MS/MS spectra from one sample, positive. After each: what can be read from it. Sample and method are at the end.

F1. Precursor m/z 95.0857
strong (>30%): 67.0544 [C5H7+] 95.0857 [precursor]
medium (5-30%): 53.0389 [C4H5+] 55.0545 [C4H7+] 93.0701
weak (<5%): 65.0388 [C5H5+] 77.0387
Best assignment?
Ion formula C7H11+; adduct and structure open. Confidence 1.00. RT = 2.3 min.
Possible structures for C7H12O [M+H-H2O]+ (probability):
2E,4Z-Heptadien-1-ol, CCC=CC=CCO: 0.11
none of these: 0.89

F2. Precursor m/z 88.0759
strong (>30%): 88.0759 [precursor]
medium (5-30%): 60.0749 60.0810 [C3H10N+] 70.0653 [C4H8N+]
weak (<5%): 56.0498 [C3H6N+] 58.0654 [C3H8N+] 60.0447 [C2H6NO+] 71.0129 71.0493 [C4H7O+] 72.9982
Annotation?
Likely formula C4H9NO ([M+H]+, ion C4H10NO+). Confidence 1.00. RT = 2.4 min.
Possible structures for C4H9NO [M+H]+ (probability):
2-(1-Aziridinyl)ethanol, OCCN1CC1: 0.16
butanal oxime, CCCC=NO: 0.03
N-propylformamide, CCCNC=O: 0.03
none of these: 0.78

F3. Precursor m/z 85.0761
strong (>30%): 68.0496 [C4H6N+] 85.0762 [precursor]
medium (5-30%): 53.0025 56.0498 [C3H6N+] 56.9650 57.0702 67.0544
weak (<5%): 55.0545 57.0338
Annotation?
Likely formula C4H8N2 ([M+H]+, ion C4H9N2+). Confidence 0.94. RT = 2.2 min

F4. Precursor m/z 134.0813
strong (>30%): 74.0601 [C3H8NO+]
medium (5-30%): 56.0498 [C3H6N+] 87.0634 88.0696 98.0966 116.1072 134.0810 [precursor]
weak (<5%): 88.0395 [C3H6NO2+] 102.0551 116.0707 [C5H10NO2+]
Which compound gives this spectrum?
Likely formula C5H11NO3 ([M+H]+, ion C5H12NO3+). Likely class: Carboxylic acids and derivatives. Confidence 0.98. RT = 2.1 min.
Possible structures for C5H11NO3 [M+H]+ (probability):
methyl (2S,3S)-2-amino-3-hydroxybutanoate, COC(=O)C(N)C(C)O: 0.14
methyl (2S)-2-amino-4-hydroxybutanoate, COC(=O)C(N)CCO (in silico): 0.03
none of these: 0.83

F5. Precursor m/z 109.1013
strong (>30%): 67.0545 [C5H7+] 81.0701 [C6H9+] 109.1014 [precursor]
medium (5-30%): 55.0546 [C4H7+] 72.9373 79.0544 [C6H7+] 94.0415
weak (<5%): 69.0701 [C5H9+] 90.9479 91.0544
What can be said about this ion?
Ion formula C8H13+; adduct and structure open. Confidence 1.00. RT = 2.4 min

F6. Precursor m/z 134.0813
strong (>30%): 74.0602 [C3H8NO+]
medium (5-30%): 56.0498 [C3H6N+] 88.0697 98.0967 106.0652 116.0706 [C5H10NO2+] 134.0803 [precursor]
weak (<5%): 88.0394 [C3H6NO2+] 102.0551 [C4H8NO2+] 116.1071
Best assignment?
Likely formula C5H11NO3 ([M+H]+, ion C5H12NO3+). Likely class: Carboxylic acids and derivatives. Confidence 0.99. RT = 2.4 min.
Possible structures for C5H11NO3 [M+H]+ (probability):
methyl (2S,3S)-2-amino-3-hydroxybutanoate, COC(=O)C(N)C(C)O: 0.14
methyl (2S)-2-amino-4-hydroxybutanoate, COC(=O)C(N)CCO (in silico): 0.03
none of these: 0.83

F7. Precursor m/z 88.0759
strong (>30%): 70.0653 [C4H8N+] 88.0759 [precursor]
medium (5-30%): 60.0810 [C3H10N+]
weak (<5%): 56.0498 [C3H6N+] 58.0654 [C3H8N+] 60.0447 [C2H6NO+] 60.0749 71.0493 [C4H7O+] 72.9982
What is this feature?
Ion formula C4H10NO+; adduct and structure open. Confidence 1.00. RT = 2.5 min

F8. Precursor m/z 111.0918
strong (>30%): 111.0918 [precursor]
medium (5-30%): 55.0294 [C2H3N2+] 67.0544 [C5H7+] 83.0605 [C4H7N2+] 84.0809 [C5H10N+] 94.0653 [C6H8N+]
weak (<5%): 55.0545 [C4H7+] 57.0701 [C4H9+] 83.0493 93.0701
What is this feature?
Ion formula C6H11N2+; adduct and structure open. Confidence 1.00. RT = 2.2 min

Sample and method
Mass spectrometer: Q Exactive HF
Study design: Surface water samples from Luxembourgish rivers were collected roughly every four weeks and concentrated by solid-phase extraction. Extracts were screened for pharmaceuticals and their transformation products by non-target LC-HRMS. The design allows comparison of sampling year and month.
Method: LC-HRMS Q Exactive HF, positive mode
Material: river surface water
Setting: river, Luxembourg monitoring
Extract: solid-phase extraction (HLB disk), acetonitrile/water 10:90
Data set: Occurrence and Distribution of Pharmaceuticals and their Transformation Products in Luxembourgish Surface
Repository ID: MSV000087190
